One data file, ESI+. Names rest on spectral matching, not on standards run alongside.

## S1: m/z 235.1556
(72.081, 48) C4H10N+; (81.070, 84) C6H9+; (84.960, 62); (91.054, 54) C7H7+; (93.070, 59) C7H9+; (95.049, 56) C6H7O+; (99.044, 54); (105.034, 999) C7H5O+; (105.070, 106) C8H9+; (107.086, 76) C8H11+; (114.128, 181) C7H16N+; (115.087, 203) C5H11N2O+; (119.086, 88) C9H11+; (123.081, 62) C8H11O+; (133.101, 120); (134.060, 127) C8H8NO+; (147.080, 48) C10H11O+; (147.117, 68); (149.060, 49); (149.096, 69) C10H13O+; (157.101, 98); (159.117, 71); (161.096, 92); (161.132, 91); (171.117, 66); (175.124, 589) C11H15N2+; (175.149, 59); (176.107, 869) C11H14NO+; (189.128, 59); (189.164, 49); (190.123, 155); (199.148, 56); (217.122, 93); (217.159, 117); (218.129, 365) C12H16N3O+; (235.155, 870) precursor
Interpretation: Composition C12H19N4O+; not identified further. Confidence 0.94. Retention time: 1.9 min.

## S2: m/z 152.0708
(94.041, 44); (109.065, 389) C7H9O+; (110.060, 37); (135.044, 999) C8H7O2+; (152.070, 374) precursor
Interpretation: Composition C8H10NO2+; not identified further. Class: Benzene and substituted derivatives. Confidence 1.00. Retention time: 2.0 min.

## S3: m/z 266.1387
(55.055, 31); (56.050, 22); (60.081, 61) C3H10N+; (72.081, 436) C4H10N+; (73.084, 179); (84.081, 33); (85.029, 999) C4H5O2+; (91.054, 21); (105.034, 76) C7H5O+; (120.081, 49) C8H10N+; (121.028, 30); (121.084, 35); (130.050, 38); (130.087, 25); (144.103, 25); (146.093, 24); (166.086, 27); (167.090, 62); (202.123, 21); (207.065, 169) C11H11O4+; (220.133, 111) C13H18NO2+; (230.154, 29); (248.091, 33); (248.127, 59); (248.165, 124); (266.139, 398) precursor
Interpretation: Composition C14H20NO4+; not identified further. Confidence 1.00. Retention time: 2.1 min.

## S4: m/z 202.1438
(67.055, 49) C5H7+; (69.070, 33); (70.065, 21); (71.049, 41) C4H7O+; (79.054, 62) C6H7+; (81.070, 94) C6H9+; (82.065, 33); (84.045, 45) C4H6NO+; (86.060, 22); (86.096, 30); (88.039, 43) C3H6NO2+; (93.070, 61) C7H9+; (95.085, 48) C7H11+; (107.085, 54) C8H11+; (110.060, 22); (121.101, 40); (125.096, 33); (131.085, 47); (138.128, 107) C9H16N+; (139.112, 55) C9H15O+; (142.123, 91) C8H16NO+; (148.112, 49) C10H14N+; (149.096, 29); (156.045, 40); (156.102, 24); (156.138, 569) C9H18NO+; (158.153, 35); (160.120, 38); (166.123, 407) C10H16NO+; (167.107, 38); (174.055, 132); (175.033, 27); (184.133, 999) C10H18NO2+; (202.143, 178) precursor
Interpretation: Ion C10H20NO3+, likely [M+H]+ of C10H19NO3; structure open. Confidence 0.79. Retention time: 1.8 min.
Ranked candidates for C10H19NO3 [M+H]+: 0.10 10-amino-9-oxodecanoic acid, NCC(=O)CCCCCCCC(=O)O | 0.90 not listed

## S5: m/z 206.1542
(70.065, 879) C4H8N+; (108.081, 23); (121.089, 68); (134.096, 31); (148.112, 64) C10H14N+; (149.120, 84); (178.050, 44); (206.154, 999) precursor
Interpretation: Ion C13H20NO+, likely [M+H]+ of C13H19NO; structure open. Confidence 0.75. Retention time: 1.8 min.
Ranked candidates for C13H19NO [M+H]+: 0.15 CC(=O)CC(C)NCCc1ccccc1 | 0.08 3-(4-propan-2-ylphenoxy)pyrrolidine, CC(C)c1ccc(OC2CCNC2)cc1 | 0.77 not listed

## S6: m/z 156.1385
(55.055, 60) C4H7+; (56.050, 40) C3H6N+; (67.055, 35); (69.070, 196) C5H9+; (70.066, 23); (72.045, 22); (86.097, 53) C5H12N+; (95.086, 80) C7H11+; (99.081, 21); (110.072, 101); (112.112, 228) C7H14N+; (128.143, 999) C8H18N+; (138.127, 43) C9H16N+; (156.138, 503) precursor
Interpretation: Ion C9H18NO+, likely [M+H]+ of C9H17NO; structure open. Confidence 0.72. Retention time: 2.1 min.

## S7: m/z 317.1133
(59.058, 26); (62.037, 26); (72.081, 71) C4H10N+; (84.081, 56) C5H10N+; (86.097, 84); (105.945, 30); (130.065, 31) C9H8N+; (172.154, 33); (180.066, 29) C9H10NO3+; (182.084, 59); (186.149, 57); (197.071, 82) C12H9N2O+; (198.113, 42); (209.071, 118) C13H9N2O+; (211.087, 681) C13H11N2O+; (223.087, 31) C14H11N2O+; (227.082, 59) C13H11N2O2+; (239.081, 230) C14H11N2O2+; (240.090, 63); (241.097, 65) C14H13N2O2+; (253.096, 44) C15H13N2O2+; (257.093, 70) C14H13N2O3+; (281.092, 41) C16H13N2O3+; (281.690, 32); (299.102, 594) C16H15N2O4+; (317.114, 999) precursor
Interpretation: Ion C16H17N2O5+, likely [M+H]+ of C16H16N2O5; structure open. Class: Harmala alkaloids. Confidence 0.94. Retention time: 1.8 min.

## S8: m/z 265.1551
(55.055, 64) C4H7+; (72.081, 999) C4H10N+ valine immonium; (120.081, 134) C8H10N+ phenylalanine immonium; (130.050, 55); (166.086, 134) C9H12NO2+ from *NC(Cc1ccccc1)C(=O)O; (265.154, 59) precursor
Interpretation: C14H20N2O3, seen as [M+H]+. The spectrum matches Valylphenylalanine, CC(C)C(N)C(=O)NC(Cc1ccccc1)C(=O)O (MSI level 2). Regioisomers cannot be ruled out by MS2. Compound class: Carboxylic acids and derivatives. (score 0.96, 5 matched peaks). Retention time: 1.9 min.

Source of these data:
Source given for the study: environmental samples
Instrument: Q Exactive
Method: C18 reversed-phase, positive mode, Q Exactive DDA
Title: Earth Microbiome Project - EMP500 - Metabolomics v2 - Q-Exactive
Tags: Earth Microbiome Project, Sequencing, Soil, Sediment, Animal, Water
